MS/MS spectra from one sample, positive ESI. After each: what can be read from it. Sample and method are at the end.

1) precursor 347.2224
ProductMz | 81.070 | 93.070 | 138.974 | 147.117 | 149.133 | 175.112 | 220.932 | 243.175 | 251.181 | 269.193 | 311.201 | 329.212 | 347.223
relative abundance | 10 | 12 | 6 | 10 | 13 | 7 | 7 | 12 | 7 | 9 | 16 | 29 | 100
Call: The ion is C21H31O4+. Retention 3.3 min.
Candidates, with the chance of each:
- 0.30 Tetrahydrocortisone, CC12CCC(O)CC1CCC1C2C(=O)CC2(C)C1CCC2(O)C(=O)CO as [M+H-H2O]+
- 0.25 CC12CCCC=C1CCC1C2C(=O)CC2(C)C1CCC2(O)C(=O)CO as [M+H]+
- 0.06 2beta,21-Dihydroxypregn-4-ene-3,20-dione, CC12CC(O)C(=O)C=C1CCC1C2CCC2(C)C(C(=O)CO)CCC12 as [M+H]+
- 0.05 CC12CCCC1C1CCC3=CC(=O)C(C(=O)CO)CC3(CO)C1CC2 as [M+H]+
- 0.34 none of these
Peak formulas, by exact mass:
- 347.223 C21H31O4+ precursor
- 329.212 C21H29O3+ (H2O lost)
- 311.201 C21H27O2+ (2 H2O lost)
- 251.181 C19H23+ (C2H8O4 lost)
- 243.175 C17H23O+ (C4H8O3 lost)
- 175.112 C12H15O+ (C9H16O3 lost)
- 149.133 C11H17+ (C10H14O4 lost)
- 147.117 C11H15+
- 93.070 C7H9+
- 81.070 C6H9+

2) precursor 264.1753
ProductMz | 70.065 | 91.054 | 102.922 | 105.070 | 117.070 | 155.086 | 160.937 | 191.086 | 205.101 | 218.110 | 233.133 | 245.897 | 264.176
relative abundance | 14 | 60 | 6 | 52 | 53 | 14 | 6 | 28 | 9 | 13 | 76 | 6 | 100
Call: Neutral formula C19H21N ([M+H]+); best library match Nortriptyline, SMILES CNCCC=C1c2ccccc2CCc2ccccc21. Class: Benzenoids > Dibenzocycloheptenes. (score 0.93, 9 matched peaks). Retention 3.7 min.
Peak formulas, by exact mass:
- 264.176 C19H22N+ precursor
- 233.133 C18H17+ (CH5N lost)
- 218.110 C17H14+•
- 205.101 C16H13+ (C3H9N lost)
- 191.086 C15H11+ (C4H11N lost)
- 155.086 C12H11+ (C7H11N lost)
- 117.070 C9H9+ (C10H13N lost)
- 105.070 C8H9+ (C11H13N lost)
- 91.054 C7H7+ benzyl/tropylium
- 70.065 C4H8N+ (C15H14 lost)

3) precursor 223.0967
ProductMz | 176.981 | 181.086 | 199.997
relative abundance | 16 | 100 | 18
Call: The ion is C12H15O4+. Possibly formed in the source. Retention 3.9 min.
Peak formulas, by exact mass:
- 181.086 C10H13O3+ (C2H2O lost)

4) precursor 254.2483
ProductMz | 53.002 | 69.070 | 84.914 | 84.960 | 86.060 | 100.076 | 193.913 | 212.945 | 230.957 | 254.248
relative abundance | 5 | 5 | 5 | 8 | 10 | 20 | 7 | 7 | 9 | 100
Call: The ion is C16H32NO+. Retention 4.3 min.
Peak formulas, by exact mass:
- 254.248 C16H32NO+ precursor
- 100.076 C5H10NO+ (C11H22 lost)
- 86.060 C4H8NO+ (C12H24 lost)
- 69.070 C5H9+ (C11H23NO lost)
- 53.002 C3HO+

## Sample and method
Sample origin: Homo sapiens
MS platform: Q Exactive
This injection: time: day 0 of diet; treatment: Rox diet; material: blood serum; clinical group: rheumatoid arthritis
Study: Pilot Data - Human Rheumatoid arthritis
MassIVE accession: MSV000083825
